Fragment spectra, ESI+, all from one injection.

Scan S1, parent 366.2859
157.123:100[C9H17O2+] 99.081:40[C6H11O+] 115.076:35[C6H11O2+] 349.259:27[C18H37O6+ (loss of NH3)] 117.091:18[C6H13O2+] 81.070:14[C6H9+] 96.995:10 101.096:9[C6H13O+] 175.133:9[C9H19O3+ (loss of C9H21NO3)] 297.031:9 97.065:8[C6H9O+] 315.042:6 215.164:6 330.254:4 83.086:4 331.256:4 87.044:4 95.086:3 325.027:3 285.010:3 99.044:3
Assignment: Likely formula C18H36O6 ([M+NH4]+, ion C18H40NO6+). (p = 0.94). RT = 574 s.
Chance of each structure for C18H36O6 [M+NH4]+: C=CCOCC(C)OCC(C)OCC(C)OCC(C)OCC(C)O: 0.17 | CC1COC(C)COC(C)COC(C)COC(C)COC(C)CO1: 0.11 | 1,5,9,13,17,21-hexaoxacyclotetracosane, C1COCCCOCCCOCCCOCCCOCCCOC1: 0.07 | C=CCOC(C)COC(C)COC(C)COC(C)COC(C)CO: 0.04 | other: 0.61

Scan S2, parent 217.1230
111.044:100[C6H7O2+ (loss of C8H10)] 171.117:65[C13H15+ (loss of CH2O2)] 157.101:53[C12H13+ (loss of C2H4O2)] 217.123:52[C14H17O2+ (precursor)] 189.128:41[C13H17O+ (loss of CO)] 199.112:32[C14H15O+ (loss of H2O)] 156.094:15 175.112:14[C12H15O+ (loss of C2H2O)] 83.049:11[C5H7O+ (loss of C9H10O)] 131.086:9[C10H11+ (loss of C4H6O2)] 173.133:9[C13H17+ (loss of CO2)] 142.078:7 159.081:4[C11H11O+ (loss of C3H6O)] 133.065:3 202.099:3 145.101:3 119.086:3 143.086:3 123.024:3 161.096:3 147.117:3 133.101:2 173.096:2
Assignment: Composition C14H17O2+; not identified further. (p = 1.00). RT = 606 s

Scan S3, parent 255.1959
237.185:100[C15H25O2+ (loss of H2O)] 95.086:88[C7H11+ (loss of C8H16O3)] 81.070:72[C6H9+ (loss of C9H18O3)] 109.101:52[C8H13+ (loss of C7H14O3)] 121.101:50[C9H13+ (loss of C6H14O3)] 135.117:44[C10H15+ (loss of C5H12O3)] 93.070:36[C7H9+ (loss of C8H18O3)] 107.086:30[C8H11+ (loss of C7H16O3)] 210.103:26 83.086:23[C6H11+ (loss of C9H16O3)] 123.117:22[C9H15+ (loss of C6H12O3)] 123.080:21[C8H11O+ (loss of C7H16O2)] 95.049:21[C6H7O+ (loss of C9H20O2)] 79.054:21[C6H7+ (loss of C9H20O3)] 109.065:21[C7H9O+ (loss of C8H18O2)] 137.096:21[C9H13O+ (loss of C6H14O2)] 97.101:20[C7H13+ (loss of C8H14O3)] 99.081:19[C6H11O+ (loss of C9H16O2)] 85.065:19[C5H9O+ (loss of C10H18O2)] 237.150:19 113.096:19[C7H13O+ (loss of C8H14O2)] 119.085:19[C9H11+ (loss of C6H16O3)] 97.065:18[C6H9O+ (loss of C9H18O2)] 133.101:17[C10H13+ (loss of C5H14O3)] 219.175:17[C15H23O+ (loss of 2 H2O)] 255.192:17 81.034:16[C5H5O+ (loss of C10H22O2)] 179.143:16[C12H19O+ (loss of C3H8O2)] 111.081:15[C7H11O+ (loss of C8H16O2)] 139.075:15[C8H11O2+ (loss of C7H16O)] 85.101:15[C6H13+ (loss of C9H14O3)] 127.112:15[C8H15O+ (loss of C7H12O2)] 99.044:14[C5H7O2+ (loss of C10H20O)] 161.132:14[C12H17+ (loss of C3H10O3)] 201.164:14[C15H21+ (loss of 3 H2O)] 135.080:13[C9H11O+ (loss of C6H16O2)]
Assignment: Likely formula C15H26O3 ([M+H]+, ion C15H27O3+). (p = 0.72). RT = 562 s.
Chance of each structure for C15H26O3 [M+H]+: pentadecane-2,5,14-trione, CC(=O)CCCCCCCCC(=O)CCC(C)=O: 0.11 | other: 0.89

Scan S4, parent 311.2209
293.211:100[C18H29O3+ (loss of H2O)] 275.200:90[C18H27O2+ (loss of 2 H2O)] 95.086:69[C7H11+] 95.049:61[C6H7O+] 81.070:60[C6H9+] 311.219:59[C18H31O4+ (precursor)] 99.044:45[C5H7O2+] 109.101:40[C8H13+] 133.101:39[C10H13+ (loss of C8H18O4)] 107.086:36[C8H11+] 123.080:33[C8H11O+ (loss of C10H20O3)] 93.070:32[C7H9+] 119.086:32[C9H11+ (loss of C9H20O4)] 121.101:32[C9H13+ (loss of C9H18O4)] 105.070:31[C8H9+] 235.169:29[C15H23O2+ (loss of C3H8O2)] 137.096:28[C9H13O+ (loss of C9H18O3)] 135.117:28[C10H15+ (loss of C8H16O4)] 85.065:27[C5H9O+] 109.065:26[C7H9O+] 99.081:25[C6H11O+] 97.065:25[C6H9O+] 141.091:23[C8H13O2+ (loss of C10H18O2)] 161.096:22[C11H13O+ (loss of C7H18O3)] 79.055:22[C6H7+] 113.060:22[C6H9O2+ (loss of C12H22O2)] 147.117:22[C11H15+ (loss of C7H16O4)] 257.191:22[C18H25O+ (loss of 3 H2O)] 83.086:21[C6H11+] 91.054:21[C7H7+] 163.112:21[C11H15O+ (loss of C7H16O3)] 127.076:20[C7H11O2+ (loss of C11H20O2)] 81.034:20[C5H5O+] 149.096:20[C10H13O+ (loss of C8H18O3)] 131.086:20[C10H11+ (loss of C8H20O4)] 135.081:19[C9H11O+ (loss of C9H20O3)]
Assignment: Composition C18H31O4+; not identified further. (p = 0.99). RT = 571 s

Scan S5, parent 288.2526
118.123:100[C6H16NO+ (loss of C10H18O2)] 270.243:48[C16H32NO2+ (loss of H2O)] 83.086:42[C6H11+] 288.253:39[C16H34NO3+ (precursor)] 100.112:21[C6H14N+ (loss of C10H20O3)] 144.102:13[C7H14NO2+ (loss of C9H20O)] 135.117:5[C10H15+ (loss of C6H19NO3)] 225.113:4 271.119:3 253.217:3 81.070:3 95.086:3 109.102:3 101.096:3 93.070:3 252.232:3 97.065:3 107.085:2
Assignment: Likely formula C16H33NO3 ([M+H]+, ion C16H34NO3+). Likely class: Fatty Acyls. (p = 1.00). RT = 601 s

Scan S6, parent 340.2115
267.195:100[C16H27O3+ (loss of C2H3NO2)] 95.086:92[C7H11+] 305.211:91 295.190:86[C17H27O4+ (loss of CH3NO)] 121.101:62[C9H13+] 211.133:57[C12H19O3+ (loss of C6H11NO2)] 161.096:48[C11H13O+ (loss of C7H17NO4)] 133.101:46[C10H13+] 193.123:44[C12H17O2+ (loss of C6H13NO3)] 277.180:44[C17H25O3+ (loss of CH5NO2)] 217.159:42[C15H21O+ (loss of C3H9NO4)] 249.184:42[C16H25O2+ (loss of C2H5NO3)] 151.112:40[C10H15O+ (loss of C8H15NO4)] 149.096:38[C10H13O+ (loss of C8H17NO4)] 165.128:37[C11H17O+ (loss of C7H13NO4)] 147.117:36[C11H15+ (loss of C7H15NO5)] 175.112:34[C12H15O+ (loss of C6H15NO4)] 81.070:33[C6H9+] 287.201:33 135.117:31[C10H15+] 199.148:31[C15H19+ (loss of C3H11NO5)] 109.101:28[C8H13+] 107.086:25[C8H11+] 209.117:24[C12H17O3+ (loss of C6H13NO2)] 179.107:23[C11H15O2+ (loss of C7H15NO3)] 301.059:15 221.117:14[C13H17O3+ (loss of C5H13NO2)] 203.107:14 83.086:14[C6H11+] 119.086:13[C9H11+] 95.049:12[C6H7O+] 239.128:12[C13H19O4+ (loss of C5H11NO)] 113.097:12[C7H13O+] 153.091:12[C9H13O2+ (loss of C9H17NO3)] 155.070:12[C8H11O3+ (loss of C10H19NO2)] 113.060:11[C6H9O2+]
Assignment: Composition C18H30NO5+; not identified further. (p = 0.98). RT = 622 s

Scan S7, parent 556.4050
117.091:100[C6H13O2+] 115.075:73[C6H11O2+] 175.133:39[C9H19O3+] 233.175:14[C12H25O4+] 97.065:13[C6H9O+] 242.285:9[C16H36N+] 447.349:8 511.395:6 101.096:5[C6H13O+] 99.081:5[C6H11O+] 173.118:4[C9H17O3+] 231.159:3 291.216:3 87.044:3 556.399:3 448.348:2 140.068:2
Assignment: Likely formula C27H54O10 ([M+NH4]+, ion C27H58NO10+). (p = 0.95). RT = 576 s

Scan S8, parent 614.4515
117.091:100[C6H13O2+] 115.075:67[C6H11O2+] 175.133:33[C9H19O3+] 233.175:11[C12H25O4+] 97.065:11[C6H9O+] 614.451:7[C30H64NO11+ (precursor)] 447.348:6 87.044:5[C4H7O2+] 173.117:5[C9H17O3+] 101.096:3 99.081:3
Assignment: Likely formula C30H60O11 ([M+NH4]+, ion C30H64NO11+). Likely class: Organooxygen compounds. (p = 0.95). RT = 598 s.
Chance of each structure for C30H60O11 [M+NH4]+: CC(O)COC(C)COC(C)COC(C)COC(C)COC(C)COC(C)COC(C)COC(C)COCC1CO1 (in silico): 0.14 | CC(CO)OCC(C)OCC(C)OCC(C)OCC(C)OCC(C)OCC(C)OCC(C)OCC(C)OCC1CO1 (in silico): 0.03 | other: 0.83

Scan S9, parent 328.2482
275.200:100[C18H27O2+ (loss of 2 H2O + NH3)] 293.211:90[C18H29O3+ (loss of H2O + NH3)] 95.049:43[C6H7O+] 235.169:27[C15H23O2+ (loss of C3H11NO2)] 95.086:25[C7H11+] 99.044:22[C5H7O2+] 81.070:21[C6H9+] 109.065:20[C7H9O+] 109.101:17[C8H13+] 151.076:15[C9H11O2+ (loss of C9H23NO2)] 251.201:14[C16H27O2+ (loss of C2H7NO2)] 123.080:13[C8H11O+] 257.190:13[C18H25O+ (loss of H9NO3)] 137.096:12[C9H13O+ (loss of C9H21NO3)] 93.070:10[C7H9+] 107.049:10[C7H7O+] 311.313:10 85.065:10[C5H9O+] 133.101:10[C10H13+ (loss of C8H21NO4)] 179.144:9[C12H19O+ (loss of C6H15NO3)] 147.117:9[C11H15+ (loss of C7H19NO4)] 151.112:9[C10H15O+ (loss of C8H19NO3)] 113.060:9[C6H9O2+] 233.189:9[C16H25O+ (loss of C2H9NO3)] 193.158:9[C13H21O+ (loss of C5H13NO3)] 141.091:8[C8H13O2+ (loss of C10H21NO2)] 161.096:8[C11H13O+ (loss of C7H21NO3)] 127.075:8[C7H11O2+] 96.995:8 217.159:8[C15H21O+ (loss of C3H13NO3)] 165.128:8[C11H17O+ (loss of C7H17NO3)] 121.101:8[C9H13+] 107.086:8[C8H11+] 193.122:7 99.080:7[C6H11O+] 119.086:6[C9H11+]
Assignment: Likely formula C18H30O4 ([M+NH4]+, ion C18H34NO4+). (p = 0.95). RT = 565 s

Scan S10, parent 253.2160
95.086:100[C7H11+ (loss of C9H18O2)] 81.070:88[C6H9+ (loss of C10H20O2)] 253.216:57[C16H29O2+ (precursor)] 109.101:55[C8H13+ (loss of C8H16O2)] 121.101:41[C9H13+ (loss of C7H16O2)] 135.117:33[C10H15+ (loss of C6H14O2)] 93.070:30[C7H9+ (loss of C9H20O2)] 133.101:28[C10H13+ (loss of C6H16O2)] 107.086:26[C8H11+ (loss of C8H18O2)] 217.195:24[C16H25+ (loss of 2 H2O)] 83.086:23[C6H11+ (loss of C10H18O2)] 147.117:23 85.065:23[C5H9O+ (loss of C11H20O)] 235.170:21 79.055:20[C6H7+ (loss of C10H22O2)] 97.101:18[C7H13+ (loss of C9H16O2)] 99.080:17[C6H11O+ (loss of C10H18O)] 97.065:17[C6H9O+ (loss of C10H20O)] 149.133:17[C11H17+ (loss of C5H12O2)] 123.117:17[C9H15+ (loss of C7H14O2)] 119.086:16[C9H11+ (loss of C7H18O2)] 91.054:16[C7H7+ (loss of C9H22O2)] 99.044:16[C5H7O2+ (loss of C11H22)] 85.029:14[C4H5O2+ (loss of C12H24)] 105.070:14[C8H9+ (loss of C8H20O2)] 111.081:13[C7H11O+ (loss of C9H18O)] 123.081:13[C8H11O+ (loss of C8H18O)] 113.096:13[C7H13O+ (loss of C9H16O)] 161.133:13 85.101:13[C6H13+ (loss of C10H16O2)] 127.112:11[C8H15O+ (loss of C8H14O)] 235.206:10[C16H27O+ (loss of H2O)] 95.049:10[C6H7O+ (loss of C10H22O)] 137.132:9[C10H17+ (loss of C6H12O2)] 109.065:9[C7H9O+ (loss of C9H20O)] 125.096:8[C8H13O+ (loss of C8H16O)]
Assignment: Composition C16H29O2+; not identified further. (p = 1.00). RT = 578 s

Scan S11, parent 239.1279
105.034:100[C7H5O+ (loss of C6H14O3)] 163.076:97[C10H11O2+ (loss of C3H8O2)] 95.086:12[C7H11+ (loss of C6H8O4)] 123.081:12[C8H11O+ (loss of C5H8O3)] 81.070:10[C6H9+ (loss of C7H10O4)] 121.101:9[C9H13+ (loss of C4H6O4)] 109.101:8[C8H13+ (loss of C5H6O4)] 89.060:7[C4H9O2+ (loss of C9H10O2)] 95.049:7[C6H7O+ (loss of C7H12O3)] 221.154:4 117.091:4 133.101:4 93.070:4 107.085:4 99.044:4 135.117:4 85.065:4 203.180:3 133.087:3 91.054:3 83.086:3 79.054:3 119.085:3 123.117:3 85.029:3 109.065:3 97.065:2 137.096:2 147.117:2 105.070:2 161.132:2 203.143:2 101.060:2 163.112:2 123.044:2
Assignment: Likely formula C13H18O4 ([M+H]+, ion C13H19O4+). Likely class: Benzene and substituted derivatives. (p = 0.95). RT = 555 s

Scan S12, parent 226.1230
91.054:100[C7H7+ (loss of C8H9NO)] 226.123:20[C15H16NO+ (precursor)] 181.101:11[C14H13+ (loss of CH3NO)] 148.076:9[C9H10NO+ (loss of C6H6)] 161.970:6 117.980:4 114.956:2
Assignment: Composition C15H16NO+; not identified further. (p = 0.93). RT = 613 s

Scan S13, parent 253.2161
95.086:100[C7H11+ (loss of C9H18O2)] 81.070:81[C6H9+ (loss of C10H20O2)] 109.101:59[C8H13+ (loss of C8H16O2)] 253.216:58[C16H29O2+ (precursor)] 121.101:34[C9H13+ (loss of C7H16O2)] 107.086:33[C8H11+ (loss of C8H18O2)] 135.117:31[C10H15+ (loss of C6H14O2)] 93.070:30[C7H9+ (loss of C9H20O2)] 235.170:27 83.086:26[C6H11+ (loss of C10H18O2)] 217.195:25[C16H25+ (loss of 2 H2O)] 133.101:25[C10H13+ (loss of C6H16O2)] 119.086:24[C9H11+ (loss of C7H18O2)] 85.065:24[C5H9O+ (loss of C11H20O)] 147.117:23 123.117:21[C9H15+ (loss of C7H14O2)] 217.160:19 235.206:18[C16H27O+ (loss of H2O)] 175.149:18[C13H19+ (loss of C3H10O2)] 125.096:16[C8H13O+ (loss of C8H16O)] 161.133:16 97.065:16[C6H9O+ (loss of C10H20O)] 99.080:16[C6H11O+ (loss of C10H18O)] 79.054:15[C6H7+ (loss of C10H22O2)] 149.133:15[C11H17+ (loss of C5H12O2)] 137.096:14[C9H13O+ (loss of C7H16O)] 193.159:14[C13H21O+ (loss of C3H8O)] 97.101:13[C7H13+ (loss of C9H16O2)] 111.080:13[C7H11O+ (loss of C9H18O)] 91.054:12[C7H7+ (loss of C9H22O2)] 105.070:12[C8H9+ (loss of C8H20O2)] 109.065:12[C7H9O+ (loss of C9H20O)] 113.096:11[C7H13O+ (loss of C9H16O)] 85.101:11[C6H13+ (loss of C10H16O2)] 235.133:10 177.128:10
Assignment: Composition C16H29O2+; not identified further. (p = 1.00). RT = 600 s

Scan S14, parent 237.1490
191.143:100[C13H19O+ (loss of CH2O2)] 219.138:37[C14H19O2+ (loss of H2O)] 237.149:25[C14H21O3+ (precursor)] 109.065:21[C7H9O+ (loss of C7H12O2)] 193.159:12[C13H21O+ (loss of CO2)] 173.133:10[C13H17+ (loss of CH2O2 + H2O)] 201.128:9[C14H17O+ (loss of 2 H2O)] 81.070:9[C6H9+ (loss of C8H12O3)] 135.080:9[C9H11O+ (loss of C5H10O2)] 95.086:8[C7H11+ (loss of C7H10O3)] 109.101:8[C8H13+ (loss of C6H8O3)] 95.049:7[C6H7O+ (loss of C8H14O2)] 81.034:7[C5H5O+ (loss of C9H16O2)] 163.075:7[C10H11O2+ (loss of C4H10O)] 121.101:7[C9H13+ (loss of C5H8O3)] 137.096:7[C9H13O+ (loss of C5H8O2)] 107.085:7[C8H11+ (loss of C6H10O3)] 83.049:6[C5H7O+ (loss of C9H14O2)] 93.070:6[C7H9+ (loss of C7H12O3)] 123.080:6[C8H11O+ (loss of C6H10O2)] 133.102:6[C10H13+ (loss of C4H8O3)] 219.171:5 111.080:5[C7H11O+ (loss of C7H10O2)] 119.086:5[C9H11+ (loss of C5H10O3)] 179.143:5[C12H19O+ (loss of C2H2O2)] 135.117:4[C10H15+ (loss of C4H6O3)] 213.922:4 177.128:4[C12H17O+ (loss of C2H4O2)] 131.085:4[C10H11+ (loss of C4H10O3)] 85.065:4 159.117:4 145.101:4 179.106:4 149.132:3 79.054:3 161.133:3
Assignment: Likely formula C14H20O3 ([M+H]+, ion C14H21O3+). (p = 0.97). RT = 594 s

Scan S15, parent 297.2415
279.231:100[C18H31O2+ (loss of H2O)] 95.086:44[C7H11+] 95.049:42 81.070:35[C6H9+] 109.101:25[C8H13+ (loss of C10H20O3)] 221.190:20 121.101:16[C9H13+ (loss of C9H20O3)] 93.070:15[C7H9+] 83.086:14[C6H11+] 135.117:13[C10H15+ (loss of C8H18O3)] 123.117:13[C9H15+ (loss of C9H18O3)] 109.065:13 261.221:13 107.086:12[C8H11+ (loss of C10H22O3)] 85.065:11[C5H9O+] 283.030:11 133.101:10[C10H13+ (loss of C8H20O3)] 97.101:9[C7H13+] 203.179:9[C15H23+ (loss of C3H10O3)] 113.060:9[C6H9O2+ (loss of C12H24O)] 147.117:9[C11H15+ (loss of C7H18O3)] 119.086:9[C9H11+ (loss of C9H22O3)] 97.065:9[C6H9O+] 99.044:9 123.080:8[C8H11O+ (loss of C10H22O2)] 85.101:8[C6H13+] 81.034:8 297.242:8[C18H33O3+ (precursor)] 105.070:8[C8H9+ (loss of C10H24O3)] 79.054:7[C6H7+] 149.133:7[C11H17+ (loss of C7H16O3)] 155.143:7 161.132:7[C12H17+ (loss of C6H16O3)] 111.080:6[C7H11O+ (loss of C11H22O2)] 99.080:6[C6H11O+ (loss of C12H22O2)] 237.222:6
Assignment: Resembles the [M+H-H2O]+ spectrum of FA 18:2 (m/z 263.2369); the precursor differs by +H2O2. Ion formula C18H33O3+. Treat the relationship as a lead only. RT = 623 s

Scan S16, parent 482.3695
157.122:100[C9H17O2+] 115.075:35[C6H11O2+] 99.080:33[C6H11O+] 117.091:15[C6H13O2+] 184.073:14 81.070:10[C6H9+] 215.164:10[C12H23O3+] 101.096:9[C6H13O+] 175.133:8[C9H19O3+] 447.348:7 465.344:7[C24H49O8+ (loss of NH3)] 301.059:7 97.065:7[C6H9O+] 223.064:5 104.107:5 233.175:4 299.059:3 225.062:3 251.186:3 87.044:3 341.306:3 225.043:3 359.030:3 86.096:2 159.138:2
Assignment: Likely formula C24H48O8 ([M+NH4]+, ion C24H52NO8+). (p = 0.97). RT = 626 s.
Chance of each structure for C24H48O8 [M+NH4]+: C=CCOCC(C)OCC(C)OCC(C)OCC(C)OCC(C)OCC(C)OCC(C)O (in silico): 0.16 | 1,5,9,13,17,21,25,29-octaoxacyclodotriacontane, C1COCCCOCCCOCCCOCCCOCCCOCCCOCCCOC1: 0.05 | CCC(C)(C)C(=O)OCCCOCCCOCCCOCCCOCCCOCCCO: 0.05 | other: 0.74

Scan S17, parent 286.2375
251.201:100[C16H27O2+ (loss of H2O + NH3)] 81.070:13[C6H9+] 95.086:13[C7H11+ (loss of C9H21NO3)] 269.210:13[C16H29O3+ (loss of NH3)] 109.101:11[C8H13+ (loss of C8H19NO3)] 233.190:11[C16H25O+ (loss of 2 H2O + NH3)] 121.101:9[C9H13+ (loss of C7H19NO3)] 133.101:8[C10H13+ (loss of C6H19NO3)] 215.179:8[C16H23+ (loss of H9NO3)] 113.096:7[C7H13O+ (loss of C9H19NO2)] 81.034:7[C5H5O+] 95.049:6[C6H7O+ (loss of C10H25NO2)] 107.086:6[C8H11+ (loss of C8H21NO3)] 93.070:6[C7H9+ (loss of C9H23NO3)] 119.086:6[C9H11+ (loss of C7H21NO3)] 123.117:5[C9H15+ (loss of C7H17NO3)] 135.117:5[C10H15+ (loss of C6H17NO3)] 99.080:5[C6H11O+ (loss of C10H21NO2)] 147.117:5[C11H15+ (loss of C5H17NO3)] 85.065:4[C5H9O+] 123.080:4[C8H11O+ (loss of C8H21NO2)] 141.127:4[C9H17O+ (loss of C7H15NO2)] 193.158:4 149.133:4 109.065:4 97.065:4 91.054:4 111.080:4 85.101:4 127.112:4 105.070:3 83.085:3 151.112:3 137.096:3 169.122:3 97.101:3
Assignment: Composition C16H32NO3+; not identified further. (p = 1.00). RT = 627 s

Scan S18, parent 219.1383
219.138:100[C14H19O2+ (precursor)] 163.076:14[C10H11O2+ (loss of C4H8)] 177.128:13[C12H17O+ (loss of C2H2O)] 95.049:9[C6H7O+ (loss of C8H12O)] 141.001:7 191.144:3[C13H19O+ (loss of CO)] 173.133:3[C13H17+ (loss of CH2O2)] 81.070:3[C6H9+ (loss of C8H10O2)] 109.065:2[C7H9O+ (loss of C7H10O)] 121.065:2[C8H9O+ (loss of C6H10O)] 121.101:2[C9H13+ (loss of C5H6O2)] 107.085:2[C8H11+ (loss of C6H8O2)] 135.080:2[C9H11O+ (loss of C5H8O)] 95.086:2[C7H11+ (loss of C7H8O2)] 187.028:2 177.092:2[C11H13O2+ (loss of C3H6)] 119.086:1[C9H11+ (loss of C5H8O2)] 131.086:1[C10H11+ (loss of C4H8O2)] 145.101:1[C11H13+ (loss of C3H6O2)] 105.070:1[C8H9+ (loss of C6H10O2)] 87.044:1[C4H7O2+ (loss of C10H12)] 133.101:1[C10H13+ (loss of C4H6O2)] 79.054:1[C6H7+ (loss of C8H12O2)] 158.109:1 77.039:1[C6H5+ (loss of C8H14O2)] 149.133:1[C11H17+ (loss of C3H2O2)] 201.127:1[C14H17O+ (loss of H2O)] 161.097:1[C11H13O+ (loss of C3H6O)] 105.045:1 91.054:1[C7H7+ (loss of C7H12O2)] 135.117:1[C10H15+ (loss of C4H4O2)] 149.097:1[C10H13O+ (loss of C4H6O)] 107.049:1[C7H7O+ (loss of C7H12O)] 109.101:1 117.070:1 149.060:1
Assignment: Composition C14H19O2+; not identified further. (p = 1.00). RT = 610 s

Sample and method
Run details: blank injection
